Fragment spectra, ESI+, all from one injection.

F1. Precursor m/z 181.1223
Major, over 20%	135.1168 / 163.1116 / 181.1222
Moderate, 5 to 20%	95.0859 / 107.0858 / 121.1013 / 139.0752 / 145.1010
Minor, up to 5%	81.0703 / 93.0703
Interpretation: C11H16O2, seen as [M+H]+. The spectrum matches Dihydroactinidiolide, CC1(C)CCCC2(C)OC(=O)C=C12 (MSI level 2). Class: Organoheterocyclic compounds > Benzofurans. RT 3.7 min.
Peak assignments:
181.1222: C11H17O2+ (precursor)
163.1116: C11H15O+ (H2O lost)
139.0752: C8H11O2+ (C3H6 lost)
107.0858: C8H11+ (C3H6O2 lost)
95.0859: C7H11+ (C4H6O2 lost)
93.0703: C7H9+ (C4H8O2 lost)
81.0703: C6H9+

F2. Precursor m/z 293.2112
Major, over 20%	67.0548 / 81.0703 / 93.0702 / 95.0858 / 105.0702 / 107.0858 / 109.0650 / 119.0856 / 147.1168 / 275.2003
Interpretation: Lipid FA 18:3;O2 (C18H30O4, [M+H-H2O]+), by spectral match. Class: fatty acid. RT 3.7 min.
Peak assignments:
275.2003: C18H27O2+ (H2O lost)
119.0856: C9H11+
109.0650: C7H9O+
107.0858: C8H11+
105.0702: C8H9+
95.0858: C7H11+
93.0702: C7H9+
81.0703: C6H9+
67.0548: C5H7+

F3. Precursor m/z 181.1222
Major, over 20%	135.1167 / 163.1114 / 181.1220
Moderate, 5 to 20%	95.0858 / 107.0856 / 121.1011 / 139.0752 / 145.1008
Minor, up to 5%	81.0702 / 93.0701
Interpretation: C11H16O2, seen as [M+H]+. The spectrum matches Dihydroactinidiolide, CC1(C)CCCC2(C)OC(=O)C=C12 (MSI level 2). (Organoheterocyclic compounds > Benzofurans). RT 3.8 min.
Peak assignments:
181.1220: C11H17O2+ (precursor)
163.1114: C11H15O+ (H2O lost)
139.0752: C8H11O2+ (C3H6 lost)
107.0856: C8H11+ (C3H6O2 lost)
95.0858: C7H11+ (C4H6O2 lost)
93.0701: C7H9+ (C4H8O2 lost)
81.0702: C6H9+

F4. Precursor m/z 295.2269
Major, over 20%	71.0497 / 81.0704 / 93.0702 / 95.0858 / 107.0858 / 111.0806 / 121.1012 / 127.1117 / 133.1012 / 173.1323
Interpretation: Tentative: FA 18:3;O (C18H30O3, [M+H]+). (fatty acid). RT 3.8 min.
Peak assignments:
107.0858: C8H11+
95.0858: C7H11+
93.0702: C7H9+
81.0704: C6H9+
71.0497: C4H7O+

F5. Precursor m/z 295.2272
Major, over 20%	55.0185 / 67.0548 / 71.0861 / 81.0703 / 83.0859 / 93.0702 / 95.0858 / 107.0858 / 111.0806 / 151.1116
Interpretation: Best formula C18H30O3 as [M+H]+; not identified further. RT 3.9 min.
Peak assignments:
151.1116: C10H15O+
111.0806: C7H11O+
107.0858: C8H11+
95.0858: C7H11+
93.0702: C7H9+
83.0859: C6H11+
81.0703: C6H9+
71.0861: C5H11+
67.0548: C5H7+
55.0185: C3H3O+

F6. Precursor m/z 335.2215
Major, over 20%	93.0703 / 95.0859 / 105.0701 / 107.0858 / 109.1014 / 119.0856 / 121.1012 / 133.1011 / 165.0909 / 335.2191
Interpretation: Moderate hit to 7-hydroxy-1,4a-dimethyl-9-oxo-7-propan-2-yl-2,3,4,4b,5,6,10,10a-octahydrophenanthrene-1-carboxylic acid, CC(C)C1(O)C=C2C(=O)CC3C(C)(C(=O)O)CCCC3(C)C2CC1; C20H30O4 as [M+H]+. The formula is firmer than the structure. Belongs to Lipids and lipid-like molecules / Prenol lipids. RT 3.9 min.
Peak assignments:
335.2191: C20H31O4+ (precursor)
119.0856: C9H11+
109.1014: C8H13+
107.0858: C8H11+
105.0701: C8H9+
95.0859: C7H11+
93.0703: C7H9+

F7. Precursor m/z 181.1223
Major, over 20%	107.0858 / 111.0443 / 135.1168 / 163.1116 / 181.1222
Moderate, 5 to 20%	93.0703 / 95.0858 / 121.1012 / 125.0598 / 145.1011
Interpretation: Level 2: Dihydroactinidiolide | C11H16O2 | [M+H]+ | C1CC(C)(C)C2=CC(=O)OC2(C)C1. Compound class: Organoheterocyclic compounds / Benzofurans. RT 4.0 min.
Peak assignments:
181.1222: C11H17O2+ (precursor)
163.1116: C11H15O+ (H2O lost)
125.0598: C7H9O2+ (C4H8 lost)
111.0443: C6H7O2+ (C5H10 lost)
107.0858: C8H11+ (C3H6O2 lost)
95.0858: C7H11+ (C4H6O2 lost)
93.0703: C7H9+ (C4H8O2 lost)

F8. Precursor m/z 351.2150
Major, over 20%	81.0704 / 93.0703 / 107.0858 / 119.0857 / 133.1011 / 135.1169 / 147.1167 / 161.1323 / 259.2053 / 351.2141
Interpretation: Ion C20H31O5+; neutral C20H30O5, RDBE 6; structure open. RT 4.0 min.
Peak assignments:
351.2141: C20H31O5+ (precursor)
259.2053: C18H27O+ (C2H4O4 lost)
161.1323: C12H17+
119.0857: C9H11+
107.0858: C8H11+
93.0703: C7H9+
81.0704: C6H9+

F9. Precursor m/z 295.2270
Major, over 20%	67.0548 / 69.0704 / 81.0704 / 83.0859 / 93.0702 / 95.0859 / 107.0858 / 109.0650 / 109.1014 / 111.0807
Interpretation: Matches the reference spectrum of FA 18:3;O: C18H30O3, ion [M+H]+. Only the carbons, unsaturation and extra oxygens of the chain are known. (fatty acid). RT 4.0 min.
Peak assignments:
109.1014: C8H13+
107.0858: C8H11+
95.0859: C7H11+
93.0702: C7H9+
83.0859: C6H11+
81.0704: C6H9+
69.0704: C5H9+
67.0548: C5H7+

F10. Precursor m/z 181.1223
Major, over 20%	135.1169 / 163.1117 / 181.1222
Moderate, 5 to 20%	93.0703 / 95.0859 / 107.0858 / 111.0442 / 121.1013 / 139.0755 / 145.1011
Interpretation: Neutral formula C11H16O2 ([M+H]+); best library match Dihydroactinidiolide, SMILES CC1(C)CCCC2(C)OC(=O)C=C12. Belongs to Organoheterocyclic compounds > Benzofurans. RT 4.0 min.
Peak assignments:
181.1222: C11H17O2+ (precursor)
163.1117: C11H15O+ (H2O lost)
139.0755: C8H11O2+ (C3H6 lost)
111.0442: C6H7O2+ (C5H10 lost)
107.0858: C8H11+ (C3H6O2 lost)
95.0859: C7H11+ (C4H6O2 lost)
93.0703: C7H9+ (C4H8O2 lost)

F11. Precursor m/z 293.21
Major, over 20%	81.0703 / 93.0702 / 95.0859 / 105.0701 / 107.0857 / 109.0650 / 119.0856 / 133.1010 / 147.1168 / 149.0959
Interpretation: Lipid FA 18:3;O2 (C18H30O4, [M+H-H2O]+), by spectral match. Belongs to fatty acid. RT 4.1 min.
Peak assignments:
149.0959: C10H13O+
119.0856: C9H11+
109.0650: C7H9O+
107.0857: C8H11+
105.0701: C8H9+
95.0859: C7H11+
93.0702: C7H9+
81.0703: C6H9+

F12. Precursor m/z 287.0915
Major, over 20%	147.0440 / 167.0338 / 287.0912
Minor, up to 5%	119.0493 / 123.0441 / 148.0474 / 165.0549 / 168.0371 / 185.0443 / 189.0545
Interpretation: [M+H]+ of Sakuranetin (C16H14O5); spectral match. c1cc(C2CC(=O)c3c(O)cc(OC)cc3O2)ccc1O. Compound class: Phenylpropanoids and polyketides / Flavonoids. RT 4.1 min.
Peak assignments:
287.0912: C16H15O5+ (precursor)
189.0545: C11H9O3+ (C5H6O2 lost)
167.0338: C8H7O4+
147.0440: C9H7O2+
123.0441: C7H7O2+
119.0493: C8H7O+

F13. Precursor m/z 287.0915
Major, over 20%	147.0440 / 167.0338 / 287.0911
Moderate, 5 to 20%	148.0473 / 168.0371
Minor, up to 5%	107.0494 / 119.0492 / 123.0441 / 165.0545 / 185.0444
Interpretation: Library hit: Sakuranetin; C16H14O5; [M+H]+; COc1cc(O)c2c(c1)OC(c1ccc(O)cc1)CC2=O. (Phenylpropanoids and polyketides > Flavonoids). RT 4.1 min.
Peak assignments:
287.0911: C16H15O5+ (precursor)
167.0338: C8H7O4+
165.0545: C9H9O3+
147.0440: C9H7O2+
123.0441: C7H7O2+
119.0492: C8H7O+
107.0494: C7H7O+

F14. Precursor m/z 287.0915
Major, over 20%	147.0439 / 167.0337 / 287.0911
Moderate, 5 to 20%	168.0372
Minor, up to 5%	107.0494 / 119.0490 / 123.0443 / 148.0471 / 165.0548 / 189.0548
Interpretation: Level 2: Sakuranetin | C16H14O5 | [M+H]+ | COc1cc(O)c2c(c1)OC(c1ccc(O)cc1)CC2=O. Compound class: Flavonoids. RT 4.2 min.
Peak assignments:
287.0911: C16H15O5+ (precursor)
167.0337: C8H7O4+
165.0548: C9H9O3+
147.0439: C9H7O2+
123.0443: C7H7O2+
119.0490: C8H7O+
107.0494: C7H7O+

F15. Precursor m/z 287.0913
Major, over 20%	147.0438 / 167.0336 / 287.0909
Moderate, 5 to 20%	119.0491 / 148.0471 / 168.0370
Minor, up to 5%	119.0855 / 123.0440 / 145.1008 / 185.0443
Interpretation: [M+H]+ of Sakuranetin (C16H14O5); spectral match. COc1cc(O)c2c(c1)OC(c1ccc(O)cc1)CC2=O. Compound class: Phenylpropanoids and polyketides / Flavonoids. RT 4.2 min.
Peak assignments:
287.0909: C16H15O5+ (precursor)
167.0336: C8H7O4+
147.0438: C9H7O2+
123.0440: C7H7O2+
119.0491: C8H7O+

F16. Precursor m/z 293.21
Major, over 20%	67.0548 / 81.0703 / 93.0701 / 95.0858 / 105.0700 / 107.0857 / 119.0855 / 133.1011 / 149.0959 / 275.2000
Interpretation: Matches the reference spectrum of FA 18:3;O2: C18H30O4, ion [M+H-H2O]+. Class: fatty acid. RT 4.2 min.
Peak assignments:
275.2000: C18H27O2+ (H2O lost)
149.0959: C10H13O+
119.0855: C9H11+
107.0857: C8H11+
105.0700: C8H9+
95.0858: C7H11+
93.0701: C7H9+
81.0703: C6H9+
67.0548: C5H7+

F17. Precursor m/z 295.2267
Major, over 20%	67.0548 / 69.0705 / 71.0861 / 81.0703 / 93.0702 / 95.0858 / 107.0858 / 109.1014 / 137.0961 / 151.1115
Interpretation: Lipid FA 18:3;O (C18H30O3, [M+H]+), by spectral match. Belongs to fatty acid. RT 4.2 min.
Peak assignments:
151.1115: C10H15O+
137.0961: C9H13O+
109.1014: C8H13+
107.0858: C8H11+
95.0858: C7H11+
93.0702: C7H9+
81.0703: C6H9+
71.0861: C5H11+
69.0705: C5H9+
67.0548: C5H7+

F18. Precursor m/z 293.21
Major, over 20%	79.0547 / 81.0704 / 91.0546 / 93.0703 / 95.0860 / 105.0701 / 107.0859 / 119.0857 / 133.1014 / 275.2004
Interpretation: C18H30O4, seen as [M+H-H2O]+: FA 18:3;O2. Class: fatty acid. RT 4.3 min.
Peak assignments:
275.2004: C18H27O2+ (H2O lost)
119.0857: C9H11+
107.0859: C8H11+
105.0701: C8H9+
95.0860: C7H11+
93.0703: C7H9+
91.0546: C7H7+
81.0704: C6H9+
79.0547: C6H7+

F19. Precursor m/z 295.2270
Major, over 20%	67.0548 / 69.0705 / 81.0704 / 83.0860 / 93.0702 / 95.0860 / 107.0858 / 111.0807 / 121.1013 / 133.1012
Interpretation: Formula only (level 4): C18H30O3, [M+H]+. RT 4.3 min.
Peak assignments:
111.0807: C7H11O+
107.0858: C8H11+
95.0860: C7H11+
93.0702: C7H9+
83.0860: C6H11+
81.0704: C6H9+
69.0705: C5H9+
67.0548: C5H7+

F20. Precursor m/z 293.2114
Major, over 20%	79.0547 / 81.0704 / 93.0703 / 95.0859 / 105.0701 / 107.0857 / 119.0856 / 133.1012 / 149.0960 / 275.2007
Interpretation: FA 18:3;O2, C18H30O4, [M+H-H2O]+ (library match). Compound class: fatty acid. RT 4.4 min.
Peak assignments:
275.2007: C18H27O2+ (H2O lost)
149.0960: C10H13O+
119.0856: C9H11+
107.0857: C8H11+
105.0701: C8H9+
95.0859: C7H11+
93.0703: C7H9+
81.0704: C6H9+
79.0547: C6H7+

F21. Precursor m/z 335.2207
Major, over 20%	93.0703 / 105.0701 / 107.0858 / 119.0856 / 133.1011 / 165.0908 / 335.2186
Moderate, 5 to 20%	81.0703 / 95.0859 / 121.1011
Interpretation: Formula C20H30O4, ion [M+H]+. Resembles 7-hydroxy-1,4a-dimethyl-9-oxo-7-propan-2-yl-2,3,4,4b,5,6,10,10a-octahydrophenanthrene-1-carboxylic acid (CC(C)C1(O)C=C2C(=O)CC3C(C)(C(=O)O)CCCC3(C)C2CC1) but not peak for peak; possibly an isomer. Compound class: Lipids and lipid-like molecules / Prenol lipids. RT 4.4 min.
Peak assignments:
335.2186: C20H31O4+ (precursor)
119.0856: C9H11+
107.0858: C8H11+
105.0701: C8H9+
95.0859: C7H11+
93.0703: C7H9+
81.0703: C6H9+

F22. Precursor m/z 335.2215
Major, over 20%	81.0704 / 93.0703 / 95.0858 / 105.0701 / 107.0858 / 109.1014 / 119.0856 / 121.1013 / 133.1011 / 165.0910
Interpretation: Tentative: 7-hydroxy-1,4a-dimethyl-9-oxo-7-propan-2-yl-2,3,4,4b,5,6,10,10a-octahydrophenanthrene-1-carboxylic acid (C20H30O4, [M+H]+), CC(C)C1(O)C=C2C(=O)CC3C(C)(C(=O)O)CCCC3(C)C2CC1, or a close isomer. Belongs to Prenol lipids. RT 4.4 min.
Peak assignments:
119.0856: C9H11+
109.1014: C8H13+
107.0858: C8H11+
105.0701: C8H9+
95.0858: C7H11+
93.0703: C7H9+
81.0704: C6H9+

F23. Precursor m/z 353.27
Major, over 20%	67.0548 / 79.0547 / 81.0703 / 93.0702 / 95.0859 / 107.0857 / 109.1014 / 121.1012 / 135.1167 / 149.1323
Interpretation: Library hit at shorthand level: MG 18:3 | C21H36O4 | [M+H]+. The chain is known only by its carbons and double bonds. (monoacylglycerol). RT 4.4 min.
Peak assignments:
149.1323: C11H17+
109.1014: C8H13+
107.0857: C8H11+
95.0859: C7H11+
93.0702: C7H9+
81.0703: C6H9+
79.0547: C6H7+
67.0548: C5H7+

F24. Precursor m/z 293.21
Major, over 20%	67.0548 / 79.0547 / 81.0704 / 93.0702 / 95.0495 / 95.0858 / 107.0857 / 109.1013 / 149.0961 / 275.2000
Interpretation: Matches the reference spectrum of FA 18:3;O2: C18H30O4, ion [M+H-H2O]+. Class: fatty acid. RT 4.4 min.
Peak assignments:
275.2000: C18H27O2+ (H2O lost)
149.0961: C10H13O+
109.1013: C8H13+
107.0857: C8H11+
95.0858: C7H11+
95.0495: C6H7O+
93.0702: C7H9+
81.0704: C6H9+
79.0547: C6H7+
67.0548: C5H7+

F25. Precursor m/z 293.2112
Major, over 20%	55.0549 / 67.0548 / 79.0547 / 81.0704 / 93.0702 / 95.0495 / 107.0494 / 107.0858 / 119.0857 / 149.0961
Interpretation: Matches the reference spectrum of FA 18:3;O2: C18H30O4, ion [M+H-H2O]+. Compound class: fatty acid. RT 4.4 min.
Peak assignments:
149.0961: C10H13O+
119.0857: C9H11+
107.0858: C8H11+
107.0494: C7H7O+
95.0495: C6H7O+
93.0702: C7H9+
81.0704: C6H9+
79.0547: C6H7+
67.0548: C5H7+
55.0549: C4H7+

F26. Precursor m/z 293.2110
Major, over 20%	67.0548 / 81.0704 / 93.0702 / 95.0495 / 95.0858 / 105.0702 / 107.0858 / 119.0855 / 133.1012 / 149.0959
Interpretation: C18H30O4, seen as [M+H-H2O]+: FA 18:3;O2. Belongs to fatty acid. RT 4.5 min.
Peak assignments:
149.0959: C10H13O+
119.0855: C9H11+
107.0858: C8H11+
105.0702: C8H9+
95.0858: C7H11+
95.0495: C6H7O+
93.0702: C7H9+
81.0704: C6H9+
67.0548: C5H7+

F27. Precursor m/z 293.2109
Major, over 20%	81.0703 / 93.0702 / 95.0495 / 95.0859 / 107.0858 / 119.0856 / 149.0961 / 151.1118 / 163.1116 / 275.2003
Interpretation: [M+H-H2O]+ of FA 18:3;O2, C18H30O4; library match, given at the level the spectrum supports. Class: fatty acid. RT 4.5 min.
Peak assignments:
275.2003: C18H27O2+ (H2O lost)
163.1116: C11H15O+
151.1118: C10H15O+
149.0961: C10H13O+
119.0856: C9H11+
107.0858: C8H11+
95.0859: C7H11+
95.0495: C6H7O+
93.0702: C7H9+
81.0703: C6H9+

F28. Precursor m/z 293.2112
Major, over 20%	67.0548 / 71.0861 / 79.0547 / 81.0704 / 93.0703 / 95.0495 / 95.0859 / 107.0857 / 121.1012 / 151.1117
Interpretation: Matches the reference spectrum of FA 18:3;O2: C18H30O4, ion [M+H-H2O]+. Compound class: fatty acid. RT 4.6 min.
Peak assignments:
151.1117: C10H15O+
107.0857: C8H11+
95.0859: C7H11+
95.0495: C6H7O+
93.0703: C7H9+
81.0704: C6H9+
79.0547: C6H7+
67.0548: C5H7+

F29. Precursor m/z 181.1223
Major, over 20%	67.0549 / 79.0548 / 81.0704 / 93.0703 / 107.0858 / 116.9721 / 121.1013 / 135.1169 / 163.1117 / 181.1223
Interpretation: [M+H]+ of C11H16O2. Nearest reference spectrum Dihydroactinidiolide, CC1(C)CCCC2(C)OC(=O)C=C12; the fit is partial, so an isomer is as likely. Compound class: Organoheterocyclic compounds / Benzofurans. RT 4.7 min.
Peak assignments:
181.1223: C11H17O2+ (precursor)
163.1117: C11H15O+ (H2O lost)
107.0858: C8H11+ (C3H6O2 lost)
93.0703: C7H9+ (C4H8O2 lost)
81.0704: C6H9+
79.0548: C6H7+
67.0549: C5H7+

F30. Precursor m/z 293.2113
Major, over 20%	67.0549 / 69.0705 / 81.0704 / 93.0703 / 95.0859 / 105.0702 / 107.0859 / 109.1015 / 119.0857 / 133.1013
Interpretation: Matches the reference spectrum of FA 18:3;O2: C18H30O4, ion [M+H-H2O]+. Class: fatty acid. RT 4.7 min.
Peak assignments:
119.0857: C9H11+
109.1015: C8H13+
107.0859: C8H11+
105.0702: C8H9+
95.0859: C7H11+
93.0703: C7H9+
81.0704: C6H9+
69.0705: C5H9+
67.0549: C5H7+

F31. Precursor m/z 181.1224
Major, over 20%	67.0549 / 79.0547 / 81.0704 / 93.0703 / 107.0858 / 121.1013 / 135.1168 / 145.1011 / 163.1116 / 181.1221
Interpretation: [M+H]+ of C11H16O2. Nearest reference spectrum Dihydroactinidiolide, CC1(C)CCCC2(C)OC(=O)C=C12; the fit is partial, so an isomer is as likely. (Organoheterocyclic compounds / Benzofurans). RT 4.8 min.
Peak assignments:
181.1221: C11H17O2+ (precursor)
163.1116: C11H15O+ (H2O lost)
107.0858: C8H11+ (C3H6O2 lost)
93.0703: C7H9+ (C4H8O2 lost)
81.0704: C6H9+
79.0547: C6H7+
67.0549: C5H7+

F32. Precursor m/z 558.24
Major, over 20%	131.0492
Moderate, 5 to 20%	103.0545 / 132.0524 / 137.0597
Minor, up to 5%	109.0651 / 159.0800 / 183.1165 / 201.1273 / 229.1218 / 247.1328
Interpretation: No annotation. RT 4.8 min.

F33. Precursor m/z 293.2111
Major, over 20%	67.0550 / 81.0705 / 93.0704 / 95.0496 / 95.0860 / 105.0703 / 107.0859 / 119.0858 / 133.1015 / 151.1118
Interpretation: [M+H-H2O]+ of FA 18:3;O2, C18H30O4; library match, given at the level the spectrum supports. The places of the oxygens and of any double bond are not determined. Belongs to fatty acid. RT 4.8 min.
Peak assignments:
151.1118: C10H15O+
119.0858: C9H11+
107.0859: C8H11+
105.0703: C8H9+
95.0860: C7H11+
95.0496: C6H7O+
93.0704: C7H9+
81.0705: C6H9+
67.0550: C5H7+

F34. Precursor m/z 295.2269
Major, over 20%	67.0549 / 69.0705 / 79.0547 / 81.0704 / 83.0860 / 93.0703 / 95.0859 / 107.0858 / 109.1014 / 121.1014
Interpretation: Lipid FA 18:3;O (C18H30O3, [M+H]+), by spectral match. The places of the oxygens and of any double bond are not determined. Class: fatty acid. RT 4.9 min.
Peak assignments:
109.1014: C8H13+
107.0858: C8H11+
95.0859: C7H11+
93.0703: C7H9+
83.0860: C6H11+
81.0704: C6H9+
79.0547: C6H7+
69.0705: C5H9+
67.0549: C5H7+

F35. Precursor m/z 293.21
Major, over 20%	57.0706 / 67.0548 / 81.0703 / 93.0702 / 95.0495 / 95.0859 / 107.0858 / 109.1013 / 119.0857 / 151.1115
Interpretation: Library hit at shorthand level: FA 18:3;O2 | C18H30O4 | [M+H-H2O]+. Class: fatty acid. RT 4.9 min.
Peak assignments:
151.1115: C10H15O+
119.0857: C9H11+
109.1013: C8H13+
107.0858: C8H11+
95.0859: C7H11+
95.0495: C6H7O+
93.0702: C7H9+
81.0703: C6H9+
67.0548: C5H7+

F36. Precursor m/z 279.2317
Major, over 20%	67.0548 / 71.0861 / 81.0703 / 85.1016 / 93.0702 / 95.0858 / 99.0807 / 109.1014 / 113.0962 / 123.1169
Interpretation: Lipid FA 18:2;O (C18H32O3, [M+H-H2O]+), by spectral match. Class: fatty acid. RT 4.9 min.
Peak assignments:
123.1169: C9H15+
113.0962: C7H13O+
109.1014: C8H13+
99.0807: C6H11O+
95.0858: C7H11+
93.0702: C7H9+
85.1016: C6H13+
81.0703: C6H9+
71.0861: C5H11+
67.0548: C5H7+

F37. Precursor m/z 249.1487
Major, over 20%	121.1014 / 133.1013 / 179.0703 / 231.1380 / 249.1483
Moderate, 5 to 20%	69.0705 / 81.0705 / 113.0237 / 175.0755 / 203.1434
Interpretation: C15H20O3, [M+H]+: parthenolide or an isomer (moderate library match). C=C1C(=O)OC2C1CCC(C)=CCCC1(C)OC21 Alternative with the same formula: Haageanolide (C=C1C(=O)OC2C=C(C)CCC=C(C)C(O)CC12). Compound class: Lipids and lipid-like molecules > Prenol lipids. RT 4.9 min.
Peak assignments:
249.1483: C15H21O3+ (precursor)
231.1380: C15H19O2+ (H2O lost)
203.1434: C14H19O+ (CH2O2 lost)
175.0755: C11H11O2+ (C4H10O lost)
81.0705: C6H9+
69.0705: C5H9+

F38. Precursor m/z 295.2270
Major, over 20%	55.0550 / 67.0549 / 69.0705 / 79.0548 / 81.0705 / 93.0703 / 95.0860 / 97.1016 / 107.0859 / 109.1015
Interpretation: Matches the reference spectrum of FA 18:3;O: C18H30O3, ion [M+H]+. Belongs to fatty acid. RT 4.9 min.
Peak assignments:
109.1015: C8H13+
107.0859: C8H11+
97.1016: C7H13+
95.0860: C7H11+
93.0703: C7H9+
81.0705: C6H9+
79.0548: C6H7+
69.0705: C5H9+
67.0549: C5H7+
55.0550: C4H7+

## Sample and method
Sample origin: Euphorbiaceae
MS platform: Q-Exactive Plus
Preparation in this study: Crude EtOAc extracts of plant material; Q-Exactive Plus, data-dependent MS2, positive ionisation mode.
Setting: New Caledonia
Extract: ethyl acetate
Method: Q-Exactive Plus, ddMS2, positive mode
Material: plant crude extract
Project: New Caledonian Euphorbiaceae part1
